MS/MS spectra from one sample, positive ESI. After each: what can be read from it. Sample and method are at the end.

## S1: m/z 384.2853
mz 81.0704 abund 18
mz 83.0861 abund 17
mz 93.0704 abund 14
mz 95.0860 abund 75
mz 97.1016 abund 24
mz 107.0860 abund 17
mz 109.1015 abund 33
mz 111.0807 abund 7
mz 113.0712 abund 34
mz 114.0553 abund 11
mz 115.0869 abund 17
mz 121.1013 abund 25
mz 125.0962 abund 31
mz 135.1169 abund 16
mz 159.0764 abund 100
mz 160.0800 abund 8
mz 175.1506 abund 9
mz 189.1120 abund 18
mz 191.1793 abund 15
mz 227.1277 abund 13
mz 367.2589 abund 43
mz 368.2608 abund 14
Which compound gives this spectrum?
[M+H]+ of C20H37N3O4. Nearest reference: FA 14:1 amide of citrulline; the fit is partial. The chain is known only by its carbons and double bonds. Compound class: N-acyl amide. Retention time: 293 s.
Fragment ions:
m/z 367.2589 C20H35N2O4+ (NH3 lost)
m/z 191.1793 C14H23+
m/z 159.0764 C6H11N2O3+
m/z 135.1169 C10H15+
m/z 125.0962 C8H13O+
m/z 121.1013 C9H13+
m/z 115.0869 C5H11N2O+
m/z 114.0553 C5H8NO2+
m/z 113.0712 C5H9N2O+
m/z 111.0807 C7H11O+
m/z 109.1015 C8H13+
m/z 107.0860 C8H11+
m/z 97.1016 C7H13+
m/z 95.0860 C7H11+
m/z 93.0704 C7H9+
m/z 83.0861 C6H11+
m/z 81.0704 C6H9+

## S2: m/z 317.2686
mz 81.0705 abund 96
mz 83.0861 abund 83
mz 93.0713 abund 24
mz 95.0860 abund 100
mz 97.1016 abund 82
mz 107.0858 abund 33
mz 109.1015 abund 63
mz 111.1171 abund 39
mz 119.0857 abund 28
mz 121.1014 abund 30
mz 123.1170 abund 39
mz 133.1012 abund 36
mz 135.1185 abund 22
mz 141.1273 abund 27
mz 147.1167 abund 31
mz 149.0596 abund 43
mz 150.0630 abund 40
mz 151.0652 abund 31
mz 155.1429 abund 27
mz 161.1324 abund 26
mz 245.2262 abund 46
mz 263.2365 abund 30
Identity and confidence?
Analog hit: 8-hydroxy-8-(3-octyloxiran-2-yl)octanoic acid | CCCCCCCCC1OC1C(O)CCCCCCC(=O)O | [M+H]+ | delta +2.0157 | +H2. Ion C18H37O4+, neutral C18H36O4. The formula is firmer than the structure. Retention time: 306 s.
Fragment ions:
m/z 263.2365 C18H31O+ (3 H2O lost)
m/z 245.2262 C18H29+ (H8O4 lost)
m/z 161.1324 C12H17+
m/z 155.1429 C10H19O+
m/z 147.1167 C11H15+
m/z 141.1273 C9H17O+
m/z 133.1012 C10H13+
m/z 123.1170 C9H15+
m/z 121.1014 C9H13+
m/z 119.0857 C9H11+
m/z 111.1171 C8H15+
m/z 109.1015 C8H13+
m/z 107.0858 C8H11+
m/z 97.1016 C7H13+
m/z 95.0860 C7H11+
m/z 83.0861 C6H11+
m/z 81.0705 C6H9+

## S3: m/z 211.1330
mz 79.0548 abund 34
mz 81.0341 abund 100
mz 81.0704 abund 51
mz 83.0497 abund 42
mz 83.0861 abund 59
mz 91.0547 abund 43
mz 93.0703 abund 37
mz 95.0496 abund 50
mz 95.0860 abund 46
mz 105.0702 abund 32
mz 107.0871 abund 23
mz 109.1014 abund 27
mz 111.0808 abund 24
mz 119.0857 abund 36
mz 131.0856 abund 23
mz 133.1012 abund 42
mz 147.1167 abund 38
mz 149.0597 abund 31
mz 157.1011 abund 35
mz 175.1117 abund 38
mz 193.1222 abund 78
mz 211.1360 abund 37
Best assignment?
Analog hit: Brassylic acid | O=C(O)CCCCCCCCCCCC(=O)O | [M+H-H2O]+ | delta -16.0313 | -CH4. Ion formula C12H19O3+. Treat the relationship as a lead only. Retention time: 306 s.
Fragment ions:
m/z 193.1222 C12H17O2+ (H2O lost)
m/z 175.1117 C12H15O+ (2 H2O lost)
m/z 157.1011 C12H13+ (3 H2O lost)
m/z 147.1167 C11H15+ (CH2O2 + H2O lost)
m/z 133.1012 C10H13+ (C2H6O3 lost)
m/z 131.0856 C10H11+ (C2H8O3 lost)
m/z 119.0857 C9H11+ (C3H8O3 lost)
m/z 111.0808 C7H11O+
m/z 109.1014 C8H13+
m/z 105.0702 C8H9+
m/z 95.0860 C7H11+
m/z 95.0496 C6H7O+
m/z 93.0703 C7H9+
m/z 91.0547 C7H7+
m/z 83.0861 C6H11+
m/z 83.0497 C5H7O+
m/z 81.0704 C6H9+
m/z 81.0341 C5H5O+
m/z 79.0548 C6H7+

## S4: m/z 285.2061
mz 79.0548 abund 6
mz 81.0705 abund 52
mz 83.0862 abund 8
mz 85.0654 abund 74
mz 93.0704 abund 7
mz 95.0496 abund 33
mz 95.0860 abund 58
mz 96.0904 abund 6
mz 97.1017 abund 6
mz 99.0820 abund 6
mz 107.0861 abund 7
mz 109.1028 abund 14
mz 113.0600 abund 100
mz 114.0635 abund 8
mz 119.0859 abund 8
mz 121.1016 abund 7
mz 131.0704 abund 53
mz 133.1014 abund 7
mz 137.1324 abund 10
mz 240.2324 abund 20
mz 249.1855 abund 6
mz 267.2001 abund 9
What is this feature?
Composition C16H29O4+; not identified further. Retention time: 302 s.
Fragment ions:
m/z 249.1855 C16H25O2+ (2 H2O lost)
m/z 137.1324 C10H17+
m/z 133.1014 C10H13+
m/z 131.0704 C6H11O3+
m/z 121.1016 C9H13+
m/z 119.0859 C9H11+
m/z 113.0600 C6H9O2+
m/z 107.0861 C8H11+
m/z 97.1017 C7H13+
m/z 95.0860 C7H11+
m/z 95.0496 C6H7O+
m/z 93.0704 C7H9+
m/z 85.0654 C5H9O+
m/z 83.0862 C6H11+
m/z 81.0705 C6H9+
m/z 79.0548 C6H7+

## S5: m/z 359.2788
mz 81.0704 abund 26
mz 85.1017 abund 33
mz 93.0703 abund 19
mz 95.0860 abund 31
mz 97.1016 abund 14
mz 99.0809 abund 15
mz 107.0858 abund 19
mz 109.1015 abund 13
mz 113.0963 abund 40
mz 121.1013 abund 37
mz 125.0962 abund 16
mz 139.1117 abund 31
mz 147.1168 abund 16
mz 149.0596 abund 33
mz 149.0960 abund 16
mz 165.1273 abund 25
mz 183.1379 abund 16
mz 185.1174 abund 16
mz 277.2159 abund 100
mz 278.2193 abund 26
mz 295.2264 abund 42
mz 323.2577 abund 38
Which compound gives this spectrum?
Ion C20H39O5+, likely [M+H]+ of C20H38O5; structure open. Retention time: 303 s.
Fragment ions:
m/z 323.2577 C20H35O3+ (2 H2O lost)
m/z 295.2264 C18H31O3+ (C2H8O2 lost)
m/z 277.2159 C18H29O2+ (C2H10O3 lost)
m/z 185.1174 C10H17O3+
m/z 183.1379 C11H19O2+
m/z 165.1273 C11H17O+
m/z 149.0960 C10H13O+
m/z 149.0596 C9H9O2+
m/z 147.1168 C11H15+
m/z 139.1117 C9H15O+
m/z 125.0962 C8H13O+
m/z 121.1013 C9H13+
m/z 113.0963 C7H13O+
m/z 109.1015 C8H13+
m/z 107.0858 C8H11+
m/z 99.0809 C6H11O+
m/z 97.1016 C7H13+
m/z 95.0860 C7H11+
m/z 93.0703 C7H9+
m/z 85.1017 C6H13+
m/z 81.0704 C6H9+

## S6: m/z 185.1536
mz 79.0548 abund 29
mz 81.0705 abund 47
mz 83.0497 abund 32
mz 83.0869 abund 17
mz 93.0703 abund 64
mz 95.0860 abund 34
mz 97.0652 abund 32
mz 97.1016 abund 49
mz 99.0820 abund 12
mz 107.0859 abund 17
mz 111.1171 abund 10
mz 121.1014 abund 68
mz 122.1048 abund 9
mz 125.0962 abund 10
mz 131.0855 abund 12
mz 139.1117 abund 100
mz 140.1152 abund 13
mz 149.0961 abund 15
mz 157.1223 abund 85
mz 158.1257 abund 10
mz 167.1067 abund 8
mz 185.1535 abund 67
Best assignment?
Composition C11H21O2+; not identified further. Retention time: 308 s.
Fragment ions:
m/z 185.1535 C11H21O2+ precursor
m/z 157.1223 C9H17O2+ (C2H4 lost)
m/z 139.1117 C9H15O+ (C2H6O lost)
m/z 125.0962 C8H13O+ (C3H8O lost)
m/z 121.1014 C9H13+ (C2H8O2 lost)
m/z 111.1171 C8H15+ (C3H6O2 lost)
m/z 107.0859 C8H11+ (C3H10O2 lost)
m/z 97.1016 C7H13+ (C4H8O2 lost)
m/z 97.0652 C6H9O+ (C5H12O lost)
m/z 95.0860 C7H11+ (C4H10O2 lost)
m/z 93.0703 C7H9+ (C4H12O2 lost)
m/z 83.0497 C5H7O+
m/z 81.0705 C6H9+
m/z 79.0548 C6H7+

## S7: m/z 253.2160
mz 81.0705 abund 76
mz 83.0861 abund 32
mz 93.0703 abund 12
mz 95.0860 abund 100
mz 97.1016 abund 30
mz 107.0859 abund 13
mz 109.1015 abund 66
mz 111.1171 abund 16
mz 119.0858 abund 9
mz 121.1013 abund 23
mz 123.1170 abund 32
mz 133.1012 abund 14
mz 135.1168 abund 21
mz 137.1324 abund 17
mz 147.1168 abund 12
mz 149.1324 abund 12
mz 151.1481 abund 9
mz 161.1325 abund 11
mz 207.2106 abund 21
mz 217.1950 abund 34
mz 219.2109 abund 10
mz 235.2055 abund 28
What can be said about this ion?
Level 3: related to FA 20:2, with -C4H8 (-56.0626 Da). Ion C16H29O2+, neutral C16H28O2. Probably C4H8 fewer (shorter chain); the site is not known. The formula is firmer than the structure. Retention time: 323 s.
Fragment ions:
m/z 235.2055 C16H27O+ (H2O lost)
m/z 217.1950 C16H25+ (2 H2O lost)
m/z 151.1481 C11H19+
m/z 149.1324 C11H17+
m/z 137.1324 C10H17+
m/z 135.1168 C10H15+
m/z 133.1012 C10H13+
m/z 123.1170 C9H15+
m/z 121.1013 C9H13+
m/z 119.0858 C9H11+
m/z 111.1171 C8H15+
m/z 109.1015 C8H13+
m/z 107.0859 C8H11+
m/z 97.1016 C7H13+
m/z 95.0860 C7H11+
m/z 93.0703 C7H9+
m/z 83.0861 C6H11+
m/z 81.0705 C6H9+

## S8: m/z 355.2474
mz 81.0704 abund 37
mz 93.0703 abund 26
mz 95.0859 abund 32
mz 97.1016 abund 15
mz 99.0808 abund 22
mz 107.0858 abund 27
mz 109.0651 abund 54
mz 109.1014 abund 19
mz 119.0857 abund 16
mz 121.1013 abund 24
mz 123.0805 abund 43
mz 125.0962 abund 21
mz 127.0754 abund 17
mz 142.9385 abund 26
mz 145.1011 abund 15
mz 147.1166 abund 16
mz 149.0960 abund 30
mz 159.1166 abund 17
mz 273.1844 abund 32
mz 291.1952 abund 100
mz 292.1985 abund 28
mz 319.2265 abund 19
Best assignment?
Ion C20H35O5+, likely [M+H]+ of C20H34O5; structure open. Retention time: 311 s.
Fragment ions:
m/z 319.2265 C20H31O3+ (2 H2O lost)
m/z 291.1952 C18H27O3+ (C2H8O2 lost)
m/z 273.1844 C18H25O2+ (C2H10O3 lost)
m/z 159.1166 C12H15+
m/z 149.0960 C10H13O+
m/z 147.1166 C11H15+
m/z 145.1011 C11H13+
m/z 127.0754 C7H11O2+
m/z 125.0962 C8H13O+
m/z 123.0805 C8H11O+
m/z 121.1013 C9H13+
m/z 119.0857 C9H11+
m/z 109.1014 C8H13+
m/z 109.0651 C7H9O+
m/z 107.0858 C8H11+
m/z 99.0808 C6H11O+
m/z 97.1016 C7H13+
m/z 95.0859 C7H11+
m/z 93.0703 C7H9+
m/z 81.0704 C6H9+

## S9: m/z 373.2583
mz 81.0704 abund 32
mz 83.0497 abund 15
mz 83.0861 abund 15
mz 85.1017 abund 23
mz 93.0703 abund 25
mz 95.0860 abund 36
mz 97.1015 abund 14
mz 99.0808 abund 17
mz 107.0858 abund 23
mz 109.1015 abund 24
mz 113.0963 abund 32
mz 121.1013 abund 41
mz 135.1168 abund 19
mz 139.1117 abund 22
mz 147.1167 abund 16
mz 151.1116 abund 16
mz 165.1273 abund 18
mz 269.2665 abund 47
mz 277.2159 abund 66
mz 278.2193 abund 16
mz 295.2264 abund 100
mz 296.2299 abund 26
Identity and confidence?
Ion C20H37O6+, likely [M+H]+ of C20H36O6; structure open. Retention time: 296 s.
Fragment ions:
m/z 295.2264 C18H31O3+ (C2H6O3 lost)
m/z 277.2159 C18H29O2+ (C2H8O4 lost)
m/z 165.1273 C11H17O+
m/z 151.1116 C10H15O+
m/z 147.1167 C11H15+
m/z 139.1117 C9H15O+
m/z 135.1168 C10H15+
m/z 121.1013 C9H13+
m/z 113.0963 C7H13O+
m/z 109.1015 C8H13+
m/z 107.0858 C8H11+
m/z 99.0808 C6H11O+
m/z 97.1015 C7H13+
m/z 95.0860 C7H11+
m/z 93.0703 C7H9+
m/z 85.1017 C6H13+
m/z 83.0861 C6H11+
m/z 83.0497 C5H7O+
m/z 81.0704 C6H9+

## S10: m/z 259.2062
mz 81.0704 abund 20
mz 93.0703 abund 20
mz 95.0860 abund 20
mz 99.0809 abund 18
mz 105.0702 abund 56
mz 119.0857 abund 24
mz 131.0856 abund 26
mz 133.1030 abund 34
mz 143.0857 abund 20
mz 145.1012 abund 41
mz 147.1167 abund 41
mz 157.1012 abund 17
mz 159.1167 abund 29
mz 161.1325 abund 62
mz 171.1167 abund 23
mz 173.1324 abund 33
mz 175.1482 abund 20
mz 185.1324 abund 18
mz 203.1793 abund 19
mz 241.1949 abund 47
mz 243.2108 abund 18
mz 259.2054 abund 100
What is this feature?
Composition C18H27O+; not identified further. Likely class: Fatty Acyls. Retention time: 306 s.
Fragment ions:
m/z 259.2054 C18H27O+ precursor
m/z 241.1949 C18H25+ (H2O lost)
m/z 203.1793 C15H23+ (C3H4O lost)
m/z 185.1324 C14H17+ (C4H10O lost)
m/z 175.1482 C13H19+ (C5H8O lost)
m/z 173.1324 C13H17+ (C5H10O lost)
m/z 171.1167 C13H15+ (C5H12O lost)
m/z 161.1325 C12H17+ (C6H10O lost)
m/z 159.1167 C12H15+
m/z 157.1012 C12H13+
m/z 147.1167 C11H15+
m/z 145.1012 C11H13+
m/z 143.0857 C11H11+
m/z 131.0856 C10H11+
m/z 119.0857 C9H11+
m/z 105.0702 C8H9+
m/z 99.0809 C6H11O+
m/z 95.0860 C7H11+
m/z 93.0703 C7H9+
m/z 81.0704 C6H9+

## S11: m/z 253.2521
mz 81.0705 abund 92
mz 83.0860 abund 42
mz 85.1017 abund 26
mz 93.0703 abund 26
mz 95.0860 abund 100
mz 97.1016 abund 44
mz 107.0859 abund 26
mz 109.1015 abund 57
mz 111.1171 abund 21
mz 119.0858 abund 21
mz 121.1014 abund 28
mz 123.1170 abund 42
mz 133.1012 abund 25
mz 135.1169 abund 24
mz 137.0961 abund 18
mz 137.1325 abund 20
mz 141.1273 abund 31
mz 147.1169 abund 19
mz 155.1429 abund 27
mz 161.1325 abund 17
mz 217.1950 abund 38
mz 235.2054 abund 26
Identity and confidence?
Composition C17H33O+; not identified further. Retention time: 306 s.
Chance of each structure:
Methyl hexadecanoate, CCCCCCCCCCCCCCCC(=O)OC as [M+H-H2O]+ (0.06)
FA 17:0, CCCCCCCCCCCCCCCCC(=O)O as [M+H-H2O]+ (0.06)
heptadec-10-en-2-one, CCCCCCC=CCCCCCCCC(C)=O as [M+H]+ (0.05)
4-hydroxyheptadecan-6-one, CCCCCCCCCCCC(=O)CC(O)CCC as [M+H-H2O]+ (0.04)
not listed (0.79)
Fragment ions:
m/z 155.1429 C10H19O+ (C7H14 lost)
m/z 141.1273 C9H17O+
m/z 137.1325 C10H17+
m/z 135.1169 C10H15+
m/z 123.1170 C9H15+
m/z 121.1014 C9H13+
m/z 111.1171 C8H15+
m/z 109.1015 C8H13+
m/z 107.0859 C8H11+
m/z 97.1016 C7H13+
m/z 95.0860 C7H11+
m/z 93.0703 C7H9+
m/z 85.1017 C6H13+
m/z 83.0860 C6H11+
m/z 81.0705 C6H9+

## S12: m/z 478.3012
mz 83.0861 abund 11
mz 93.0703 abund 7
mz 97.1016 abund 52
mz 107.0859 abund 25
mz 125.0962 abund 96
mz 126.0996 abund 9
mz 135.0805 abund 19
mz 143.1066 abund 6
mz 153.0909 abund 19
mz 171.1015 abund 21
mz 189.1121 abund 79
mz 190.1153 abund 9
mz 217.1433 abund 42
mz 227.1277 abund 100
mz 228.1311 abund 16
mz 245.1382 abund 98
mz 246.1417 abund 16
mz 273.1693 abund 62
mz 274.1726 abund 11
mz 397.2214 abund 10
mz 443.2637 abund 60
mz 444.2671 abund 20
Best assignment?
Ion C23H44NO9+, likely [M+NH4]+ of C23H40O9; structure open. Likely class: Glycerolipids. Retention time: 290 s.
Chance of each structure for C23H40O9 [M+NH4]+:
CCOC(=O)CCCCCCCC(=O)OCC(O)COC(=O)CCCCCCCC(=O)O (in silico) (0.08)
CCOC(=O)CCCCCCCC(=O)OCC(CO)OC(=O)CCCCCCCC(=O)O (in silico) (0.06)
CCOC(=O)CCCCCCCC(=O)OC(CO)COC(=O)CCCCCCCC(=O)O (in silico) (0.03)
not listed (0.83)
Fragment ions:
m/z 443.2637 C23H39O8+ (H2O + NH3 lost)
m/z 397.2214 C21H33O7+ (C2H11NO2 lost)
m/z 273.1693 C14H25O5+
m/z 245.1382 C12H21O5+
m/z 227.1277 C12H19O4+
m/z 217.1433 C11H21O4+
m/z 189.1121 C9H17O4+
m/z 171.1015 C9H15O3+
m/z 153.0909 C9H13O2+
m/z 143.1066 C8H15O2+
m/z 135.0805 C9H11O+
m/z 125.0962 C8H13O+
m/z 107.0859 C8H11+
m/z 97.1016 C7H13+
m/z 93.0703 C7H9+
m/z 83.0861 C6H11+

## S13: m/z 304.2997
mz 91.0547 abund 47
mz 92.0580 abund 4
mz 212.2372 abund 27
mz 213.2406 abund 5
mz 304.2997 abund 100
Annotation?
Composition C21H38N+; not identified further. Likely class: Benzene and substituted derivatives. Retention time: 313 s.
Fragment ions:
m/z 304.2997 C21H38N+ precursor
m/z 212.2372 C14H30N+ (C7H8 lost)
m/z 91.0547 C7H7+

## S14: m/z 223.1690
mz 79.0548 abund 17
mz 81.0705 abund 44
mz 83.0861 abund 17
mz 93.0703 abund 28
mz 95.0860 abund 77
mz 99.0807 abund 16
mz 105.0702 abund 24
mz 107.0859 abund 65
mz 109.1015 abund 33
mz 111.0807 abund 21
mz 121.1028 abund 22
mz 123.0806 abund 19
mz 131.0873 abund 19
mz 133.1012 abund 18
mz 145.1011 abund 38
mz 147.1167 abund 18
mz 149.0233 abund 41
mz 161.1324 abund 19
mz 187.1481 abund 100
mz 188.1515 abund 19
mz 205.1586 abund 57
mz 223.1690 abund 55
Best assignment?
Ion C14H23O2+, likely [M+H]+ of C14H22O2; structure open. Retention time: 293 s.
Fragment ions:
m/z 223.1690 C14H23O2+ precursor
m/z 205.1586 C14H21O+ (H2O lost)
m/z 187.1481 C14H19+ (2 H2O lost)
m/z 161.1324 C12H17+ (C2H6O2 lost)
m/z 147.1167 C11H15+ (C3H8O2 lost)
m/z 145.1011 C11H13+ (C3H10O2 lost)
m/z 133.1012 C10H13+ (C4H10O2 lost)
m/z 123.0806 C8H11O+
m/z 111.0807 C7H11O+
m/z 109.1015 C8H13+
m/z 107.0859 C8H11+
m/z 105.0702 C8H9+
m/z 99.0807 C6H11O+
m/z 95.0860 C7H11+
m/z 93.0703 C7H9+
m/z 83.0861 C6H11+
m/z 81.0705 C6H9+
m/z 79.0548 C6H7+

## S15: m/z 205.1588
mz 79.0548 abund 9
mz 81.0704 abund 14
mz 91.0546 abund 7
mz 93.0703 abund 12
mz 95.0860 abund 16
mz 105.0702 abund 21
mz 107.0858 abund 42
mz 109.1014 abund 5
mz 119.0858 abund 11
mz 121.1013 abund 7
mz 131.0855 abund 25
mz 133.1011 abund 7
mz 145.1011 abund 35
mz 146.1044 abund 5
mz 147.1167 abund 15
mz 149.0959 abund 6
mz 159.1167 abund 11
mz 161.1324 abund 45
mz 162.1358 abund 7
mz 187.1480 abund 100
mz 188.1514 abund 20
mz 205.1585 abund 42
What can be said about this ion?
Composition C14H21O+; not identified further. Retention time: 297 s.
Fragment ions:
m/z 205.1585 C14H21O+ precursor
m/z 187.1480 C14H19+ (H2O lost)
m/z 161.1324 C12H17+ (C2H4O lost)
m/z 159.1167 C12H15+ (C2H6O lost)
m/z 149.0959 C10H13O+ (C4H8 lost)
m/z 147.1167 C11H15+ (C3H6O lost)
m/z 145.1011 C11H13+ (C3H8O lost)
m/z 133.1011 C10H13+ (C4H8O lost)
m/z 131.0855 C10H11+ (C4H10O lost)
m/z 121.1013 C9H13+ (C5H8O lost)
m/z 119.0858 C9H11+ (C5H10O lost)
m/z 109.1014 C8H13+ (C6H8O lost)
m/z 107.0858 C8H11+ (C6H10O lost)
m/z 105.0702 C8H9+
m/z 95.0860 C7H11+
m/z 93.0703 C7H9+
m/z 91.0546 C7H7+
m/z 81.0704 C6H9+
m/z 79.0548 C6H7+

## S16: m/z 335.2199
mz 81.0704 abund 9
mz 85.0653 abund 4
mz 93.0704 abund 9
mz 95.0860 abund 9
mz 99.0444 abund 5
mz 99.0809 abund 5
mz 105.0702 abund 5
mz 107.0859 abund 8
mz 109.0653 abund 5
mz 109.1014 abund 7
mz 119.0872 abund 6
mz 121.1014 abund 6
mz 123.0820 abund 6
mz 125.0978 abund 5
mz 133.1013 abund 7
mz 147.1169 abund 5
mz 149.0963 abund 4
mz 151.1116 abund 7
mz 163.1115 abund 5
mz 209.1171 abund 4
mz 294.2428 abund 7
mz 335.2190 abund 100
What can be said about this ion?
Composition C18H32NaO4+; not identified further. Another ion of the same compound would help confirm this. Retention time: 296 s.
Fragment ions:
m/z 335.2190 C18H32NaO4+ precursor
m/z 209.1171 C12H17O3+
m/z 163.1115 C11H15O+
m/z 151.1116 C10H15O+
m/z 149.0963 C10H13O+
m/z 147.1169 C11H15+
m/z 133.1013 C10H13+
m/z 121.1014 C9H13+
m/z 109.1014 C8H13+
m/z 109.0653 C7H9O+
m/z 107.0859 C8H11+
m/z 105.0702 C8H9+
m/z 99.0809 C6H11O+
m/z 99.0444 C5H7O2+
m/z 95.0860 C7H11+
m/z 93.0704 C7H9+
m/z 85.0653 C5H9O+
m/z 81.0704 C6H9+

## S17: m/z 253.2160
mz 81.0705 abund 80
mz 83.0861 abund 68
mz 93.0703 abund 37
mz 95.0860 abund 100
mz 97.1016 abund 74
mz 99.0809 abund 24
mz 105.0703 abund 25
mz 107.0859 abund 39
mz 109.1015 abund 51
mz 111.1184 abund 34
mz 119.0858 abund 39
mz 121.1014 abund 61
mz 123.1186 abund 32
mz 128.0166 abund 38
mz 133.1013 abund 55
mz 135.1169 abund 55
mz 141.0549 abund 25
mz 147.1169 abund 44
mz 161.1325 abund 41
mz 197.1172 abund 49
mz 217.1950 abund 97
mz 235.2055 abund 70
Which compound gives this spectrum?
Composition C16H29O2+; not identified further. Likely class: Fatty Acyls. Retention time: 302 s.
Fragment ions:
m/z 235.2055 C16H27O+ (H2O lost)
m/z 217.1950 C16H25+ (2 H2O lost)
m/z 135.1169 C10H15+
m/z 133.1013 C10H13+
m/z 121.1014 C9H13+
m/z 119.0858 C9H11+
m/z 109.1015 C8H13+
m/z 107.0859 C8H11+
m/z 105.0703 C8H9+
m/z 99.0809 C6H11O+
m/z 97.1016 C7H13+
m/z 95.0860 C7H11+
m/z 93.0703 C7H9+
m/z 83.0861 C6H11+
m/z 81.0705 C6H9+

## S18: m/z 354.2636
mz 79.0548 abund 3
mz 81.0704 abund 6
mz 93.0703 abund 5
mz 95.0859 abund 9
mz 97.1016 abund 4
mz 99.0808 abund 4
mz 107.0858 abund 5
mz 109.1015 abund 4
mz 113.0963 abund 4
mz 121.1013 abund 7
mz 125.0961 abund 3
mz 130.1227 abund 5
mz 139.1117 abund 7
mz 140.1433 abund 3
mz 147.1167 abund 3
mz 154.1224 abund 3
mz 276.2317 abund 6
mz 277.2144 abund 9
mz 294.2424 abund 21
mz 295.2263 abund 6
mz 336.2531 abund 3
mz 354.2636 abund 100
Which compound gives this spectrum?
Composition C20H36NO4+; not identified further. Retention time: 306 s.
Fragment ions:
m/z 354.2636 C20H36NO4+ precursor
m/z 336.2531 C20H34NO3+ (H2O lost)
m/z 295.2263 C18H31O3+ (C2H5NO lost)
m/z 294.2424 C18H32NO2+ (C2H4O2 lost)
m/z 276.2317 C18H30NO+ (C2H6O3 lost)
m/z 154.1224 C9H16NO+
m/z 147.1167 C11H15+
m/z 140.1433 C9H18N+
m/z 139.1117 C9H15O+
m/z 130.1227 C7H16NO+
m/z 125.0961 C8H13O+
m/z 121.1013 C9H13+
m/z 113.0963 C7H13O+
m/z 109.1015 C8H13+
m/z 107.0858 C8H11+
m/z 99.0808 C6H11O+
m/z 97.1016 C7H13+
m/z 95.0859 C7H11+
m/z 93.0703 C7H9+
m/z 81.0704 C6H9+
m/z 79.0548 C6H7+

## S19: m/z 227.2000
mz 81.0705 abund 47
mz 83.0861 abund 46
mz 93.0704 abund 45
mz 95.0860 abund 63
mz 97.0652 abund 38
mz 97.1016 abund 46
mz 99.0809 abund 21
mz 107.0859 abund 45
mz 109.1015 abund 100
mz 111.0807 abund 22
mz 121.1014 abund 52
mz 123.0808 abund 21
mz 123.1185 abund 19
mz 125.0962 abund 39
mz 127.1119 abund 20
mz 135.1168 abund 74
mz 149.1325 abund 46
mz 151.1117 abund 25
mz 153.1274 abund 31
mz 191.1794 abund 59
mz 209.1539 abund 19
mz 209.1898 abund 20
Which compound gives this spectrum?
Composition C14H27O2+; not identified further. Retention time: 296 s.
Fragment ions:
m/z 209.1898 C14H25O+ (H2O lost)
m/z 191.1794 C14H23+ (2 H2O lost)
m/z 153.1274 C10H17O+ (C4H10O lost)
m/z 149.1325 C11H17+ (C3H10O2 lost)
m/z 127.1119 C8H15O+
m/z 125.0962 C8H13O+
m/z 123.0808 C8H11O+
m/z 121.1014 C9H13+
m/z 111.0807 C7H11O+
m/z 109.1015 C8H13+
m/z 107.0859 C8H11+
m/z 99.0809 C6H11O+
m/z 97.1016 C7H13+
m/z 97.0652 C6H9O+
m/z 95.0860 C7H11+
m/z 93.0704 C7H9+
m/z 83.0861 C6H11+
m/z 81.0705 C6H9+

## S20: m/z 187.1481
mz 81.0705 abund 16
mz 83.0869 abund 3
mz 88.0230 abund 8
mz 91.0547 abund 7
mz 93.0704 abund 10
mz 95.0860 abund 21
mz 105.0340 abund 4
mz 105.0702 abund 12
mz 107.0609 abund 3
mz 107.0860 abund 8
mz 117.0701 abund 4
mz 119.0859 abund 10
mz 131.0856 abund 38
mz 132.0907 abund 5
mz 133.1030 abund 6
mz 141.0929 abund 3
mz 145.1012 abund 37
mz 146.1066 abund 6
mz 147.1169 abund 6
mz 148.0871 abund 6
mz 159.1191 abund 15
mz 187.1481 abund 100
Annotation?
Composition C14H19+; not identified further. Retention time: 301 s.
Fragment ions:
m/z 187.1481 C14H19+ precursor
m/z 147.1169 C11H15+ (C3H4 lost)
m/z 145.1012 C11H13+ (C3H6 lost)
m/z 131.0856 C10H11+ (C4H8 lost)
m/z 119.0859 C9H11+ (C5H8 lost)
m/z 117.0701 C9H9+ (C5H10 lost)
m/z 107.0860 C8H11+ (C6H8 lost)
m/z 105.0702 C8H9+ (C6H10 lost)
m/z 95.0860 C7H11+ (C7H8 lost)
m/z 93.0704 C7H9+ (C7H10 lost)
m/z 91.0547 C7H7+ (C7H12 lost)
m/z 81.0705 C6H9+

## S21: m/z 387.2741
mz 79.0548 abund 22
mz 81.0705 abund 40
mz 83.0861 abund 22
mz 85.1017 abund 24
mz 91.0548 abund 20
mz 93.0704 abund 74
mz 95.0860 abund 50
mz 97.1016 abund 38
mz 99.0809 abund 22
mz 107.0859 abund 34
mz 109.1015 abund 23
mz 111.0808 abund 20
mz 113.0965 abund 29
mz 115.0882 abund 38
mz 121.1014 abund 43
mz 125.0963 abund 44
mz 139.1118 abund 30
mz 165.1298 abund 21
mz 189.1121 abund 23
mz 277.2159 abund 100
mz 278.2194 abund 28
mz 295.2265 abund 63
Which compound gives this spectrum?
Composition C21H39O6+; not identified further. Retention time: 289 s.
Fragment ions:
m/z 295.2265 C18H31O3+ (C3H8O3 lost)
m/z 277.2159 C18H29O2+
m/z 189.1121 C9H17O4+
m/z 139.1118 C9H15O+
m/z 125.0963 C8H13O+
m/z 121.1014 C9H13+
m/z 113.0965 C7H13O+
m/z 111.0808 C7H11O+
m/z 109.1015 C8H13+
m/z 107.0859 C8H11+
m/z 99.0809 C6H11O+
m/z 97.1016 C7H13+
m/z 95.0860 C7H11+
m/z 93.0704 C7H9+
m/z 91.0548 C7H7+
m/z 85.1017 C6H13+
m/z 83.0861 C6H11+
m/z 81.0705 C6H9+
m/z 79.0548 C6H7+

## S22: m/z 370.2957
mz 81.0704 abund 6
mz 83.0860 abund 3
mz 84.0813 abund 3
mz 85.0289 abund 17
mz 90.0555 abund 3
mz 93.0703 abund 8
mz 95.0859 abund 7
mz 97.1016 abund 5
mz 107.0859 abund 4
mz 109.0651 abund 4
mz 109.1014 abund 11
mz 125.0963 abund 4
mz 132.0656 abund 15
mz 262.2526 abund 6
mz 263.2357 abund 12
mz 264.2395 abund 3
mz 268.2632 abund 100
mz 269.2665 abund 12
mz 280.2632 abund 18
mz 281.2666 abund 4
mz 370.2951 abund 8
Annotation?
Tentative composition C21H40NO4+. Retention time: 299 s.
Fragment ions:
m/z 370.2951 C21H40NO4+ precursor
m/z 280.2632 C18H34NO+ (C3H6O3 lost)
m/z 268.2632 C17H34NO+
m/z 262.2526 C18H32N+
m/z 132.0656 C5H10NO3+
m/z 125.0963 C8H13O+
m/z 109.1014 C8H13+
m/z 97.1016 C7H13+
m/z 95.0859 C7H11+
m/z 93.0703 C7H9+
m/z 85.0289 C4H5O2+
m/z 81.0704 C6H9+

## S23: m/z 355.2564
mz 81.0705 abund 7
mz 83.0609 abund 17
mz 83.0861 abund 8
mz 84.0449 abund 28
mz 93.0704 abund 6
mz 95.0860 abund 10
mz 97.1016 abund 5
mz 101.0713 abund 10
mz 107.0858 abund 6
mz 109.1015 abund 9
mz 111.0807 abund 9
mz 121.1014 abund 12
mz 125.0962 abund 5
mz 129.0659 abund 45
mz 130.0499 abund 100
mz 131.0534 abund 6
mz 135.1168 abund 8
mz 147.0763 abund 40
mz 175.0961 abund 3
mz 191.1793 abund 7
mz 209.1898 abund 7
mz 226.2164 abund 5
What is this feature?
Ion C19H35N2O4+, likely [M+H]+ of C19H34N2O4; structure open. Likely class: Carboxylic acids and derivatives. Retention time: 294 s.
Fragment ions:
m/z 226.2164 C14H28NO+
m/z 209.1898 C14H25O+
m/z 191.1793 C14H23+
m/z 147.0763 C5H11N2O3+
m/z 135.1168 C10H15+
m/z 130.0499 C5H8NO3+
m/z 129.0659 C5H9N2O2+
m/z 125.0962 C8H13O+
m/z 121.1014 C9H13+
m/z 111.0807 C7H11O+
m/z 109.1015 C8H13+
m/z 107.0858 C8H11+
m/z 101.0713 C4H9N2O+
m/z 97.1016 C7H13+
m/z 95.0860 C7H11+
m/z 93.0704 C7H9+
m/z 84.0449 C4H6NO+
m/z 83.0861 C6H11+
m/z 83.0609 C4H7N2+
m/z 81.0705 C6H9+

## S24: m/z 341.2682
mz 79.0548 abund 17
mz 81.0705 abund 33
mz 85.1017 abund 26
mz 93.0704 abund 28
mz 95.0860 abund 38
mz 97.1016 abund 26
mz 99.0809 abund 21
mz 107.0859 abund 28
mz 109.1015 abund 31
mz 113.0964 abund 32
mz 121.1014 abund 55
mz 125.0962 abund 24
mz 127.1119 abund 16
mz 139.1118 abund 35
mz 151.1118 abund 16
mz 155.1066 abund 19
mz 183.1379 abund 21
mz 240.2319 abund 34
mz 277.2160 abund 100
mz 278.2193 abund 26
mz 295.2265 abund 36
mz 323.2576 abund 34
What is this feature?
Ion C20H37O4+, likely [M+H]+ of C20H36O4; structure open. Retention time: 301 s.
Fragment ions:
m/z 323.2576 C20H35O3+ (H2O lost)
m/z 295.2265 C18H31O3+ (C2H6O lost)
m/z 277.2160 C18H29O2+ (C2H8O2 lost)
m/z 183.1379 C11H19O2+
m/z 155.1066 C9H15O2+
m/z 151.1118 C10H15O+
m/z 139.1118 C9H15O+
m/z 127.1119 C8H15O+
m/z 125.0962 C8H13O+
m/z 121.1014 C9H13+
m/z 113.0964 C7H13O+
m/z 109.1015 C8H13+
m/z 107.0859 C8H11+
m/z 99.0809 C6H11O+
m/z 97.1016 C7H13+
m/z 95.0860 C7H11+
m/z 93.0704 C7H9+
m/z 85.1017 C6H13+
m/z 81.0705 C6H9+
m/z 79.0548 C6H7+

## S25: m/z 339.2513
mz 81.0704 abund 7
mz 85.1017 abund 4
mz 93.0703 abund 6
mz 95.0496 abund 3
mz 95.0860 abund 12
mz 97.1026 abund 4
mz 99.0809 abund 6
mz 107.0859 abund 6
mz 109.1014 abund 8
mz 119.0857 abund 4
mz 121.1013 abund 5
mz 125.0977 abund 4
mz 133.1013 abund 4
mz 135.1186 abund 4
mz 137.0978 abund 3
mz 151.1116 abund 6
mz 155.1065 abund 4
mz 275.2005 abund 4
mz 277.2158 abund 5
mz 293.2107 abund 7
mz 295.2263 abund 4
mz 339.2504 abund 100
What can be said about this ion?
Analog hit: FA 18:3;O | [M+H]+ | delta +44.0262 | +C2H4O. Ion C20H35O4+, neutral C20H34O4. The formula is firmer than the structure. Retention time: 307 s.
Fragment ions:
m/z 339.2504 C20H35O4+ precursor
m/z 277.2158 C18H29O2+ (C2H6O2 lost)
m/z 151.1116 C10H15O+
m/z 133.1013 C10H13+
m/z 121.1013 C9H13+
m/z 119.0857 C9H11+
m/z 109.1014 C8H13+
m/z 107.0859 C8H11+
m/z 99.0809 C6H11O+
m/z 95.0860 C7H11+
m/z 95.0496 C6H7O+
m/z 93.0703 C7H9+
m/z 85.1017 C6H13+
m/z 81.0704 C6H9+

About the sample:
Listed for the study as a whole: Homo sapiens, environmental samples
Acquired on: Orbitrap (Q-Exactive)
Preparation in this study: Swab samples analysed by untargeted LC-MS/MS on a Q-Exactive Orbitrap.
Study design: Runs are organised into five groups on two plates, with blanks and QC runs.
Sample: material: swab
Repository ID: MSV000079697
